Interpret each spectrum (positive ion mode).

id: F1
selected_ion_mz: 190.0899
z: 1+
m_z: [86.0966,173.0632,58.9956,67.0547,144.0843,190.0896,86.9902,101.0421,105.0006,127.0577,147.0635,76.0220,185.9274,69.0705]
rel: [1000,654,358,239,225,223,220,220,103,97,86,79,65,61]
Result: C8H16NO2S+; most likely C8H15NO2S as [M+H]+. No structure assigned. Likely class: Carboxylic acids and derivatives. (p = 0.99). tR 101 s.
Assigned peaks: 58.9956 = C2H3S+; 67.0547 = C5H7+; 69.0705 = C5H9+; 76.0220 = C2H6NS+; 86.0966 = C5H12N+; 86.9902 = C3H3OS+; 101.0421 = C5H9S+; 105.0006 = C3H5O2S+; 127.0577 = C7H11S+; 144.0843 = C7H14NS+; 173.0632 = C8H13O2S+; 190.0896 = C8H16NO2S+ precursor
Candidates for C8H15NO2S [M+H]+, with the chance of each: 2-(2-methylpropyl)-1,3-thiazolidine-4-carboxylic acid, CC(C)CC1NC(C(=O)O)CS1: 0.35; 2-butyl-1,3-thiazolidine-4-carboxylic acid, CCCCC1NC(C(=O)O)CS1: 0.17; 2-butan-2-yl-1,3-thiazolidine-4-carboxylic acid, CCC(C)C1NC(C(=O)O)CS1: 0.03; other: 0.45

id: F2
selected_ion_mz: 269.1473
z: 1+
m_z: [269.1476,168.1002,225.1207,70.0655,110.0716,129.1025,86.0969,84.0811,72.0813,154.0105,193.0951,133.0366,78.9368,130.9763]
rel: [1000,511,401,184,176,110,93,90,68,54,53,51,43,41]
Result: C11H22N2NaO4+; most likely C11H22N2O4 as [M+Na]+. No structure assigned. Likely class: Carboxylic acids and derivatives. (p = 0.91). tR 120 s.
Assigned peaks: 70.0655 = C4H8N+; 72.0813 = C4H10N+; 84.0811 = C5H10N+; 86.0969 = C5H12N+; 154.0105 = C4H5NNaO4+; 168.1002 = C7H15NNaO2+; 193.0951 = C8H14N2NaO2+; 225.1207 = C9H18N2NaO3+; 269.1476 = C11H22N2NaO4+ precursor

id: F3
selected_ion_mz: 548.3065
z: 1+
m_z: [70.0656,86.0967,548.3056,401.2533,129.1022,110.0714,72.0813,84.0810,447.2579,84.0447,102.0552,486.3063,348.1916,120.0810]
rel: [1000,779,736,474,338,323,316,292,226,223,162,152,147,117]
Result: C25H43N5NaO7+; most likely C25H43N5O7 as [M+Na]+. No structure assigned. Likely class: Polypeptides. Another ion of the same compound would help confirm this. (p = 0.92). tR 141 s.
Assigned peaks: 70.0656 = C4H8N+; 72.0813 = C4H10N+; 84.0447 = C4H6NO+; 84.0810 = C5H10N+; 86.0967 = C5H12N+; 102.0552 = C4H8NO2+; 110.0714 = C5H8N3+; 120.0810 = C8H10N+; 348.1916 = C18H26N3O4+; 447.2579 = C21H36N4NaO5+; 486.3063 = C24H41N5NaO4+; 548.3056 = C25H43N5NaO7+ precursor

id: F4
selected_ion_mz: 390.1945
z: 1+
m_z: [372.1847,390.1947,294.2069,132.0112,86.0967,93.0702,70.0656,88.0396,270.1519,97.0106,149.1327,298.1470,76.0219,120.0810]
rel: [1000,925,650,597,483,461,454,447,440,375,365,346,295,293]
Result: Tentative composition C18H32NO6S+. (p = 0.66). tR 206 s.
Assigned peaks: 70.0656 = C4H8N+; 76.0219 = C2H6NS+; 86.0967 = C5H12N+; 88.0396 = C3H6NO2+; 93.0702 = C7H9+; 97.0106 = C5H5S+; 120.0810 = C8H10N+; 132.0112 = C4H6NO2S+; 149.1327 = C11H17+; 270.1519 = C14H24NO2S+; 294.2069 = C17H28NO3+; 298.1470 = C15H24NO3S+; 372.1847 = C18H30NO5S+; 390.1947 = C18H32NO6S+ precursor

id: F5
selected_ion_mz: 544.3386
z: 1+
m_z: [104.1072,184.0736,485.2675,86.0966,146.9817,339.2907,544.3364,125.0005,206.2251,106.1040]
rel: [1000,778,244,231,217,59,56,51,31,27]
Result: [M+Na]+ of LPC 18:1, C26H52NO7P. Another ion of the same compound would help confirm this. (p = 0.91). tR 397 s.
Assigned peaks: 86.0966 = C5H12N+; 104.1072 = C5H14NO+; 146.9817 = C2H5NaO4P+; 339.2907 = C21H39O3+; 544.3364 = C26H52NNaO7P+ precursor

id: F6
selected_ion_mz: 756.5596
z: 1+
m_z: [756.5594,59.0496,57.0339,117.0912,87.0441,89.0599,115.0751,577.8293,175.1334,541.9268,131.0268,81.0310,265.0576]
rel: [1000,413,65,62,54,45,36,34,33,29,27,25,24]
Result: [M+Na]+ of HexCer 34:0;O4, C40H79NO10. Another ion of the same compound would help confirm this. (p = 0.91). tR 542 s.
Assigned peaks: 57.0339 = C3H5O+; 59.0496 = C3H7O+; 81.0310 = C3H6NaO+; 87.0441 = C4H7O2+; 115.0751 = C6H11O2+; 117.0912 = C6H13O2+; 175.1334 = C9H19O3+; 756.5594 = C40H79NNaO10+ precursor

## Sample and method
Organism: Mus musculus
Mass spectrometer: Q Exactive
Method: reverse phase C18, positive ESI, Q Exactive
Material: jejunum
Extract: methanol-water (1:1)
Project: ABX 3D Mouse Plates 1-16
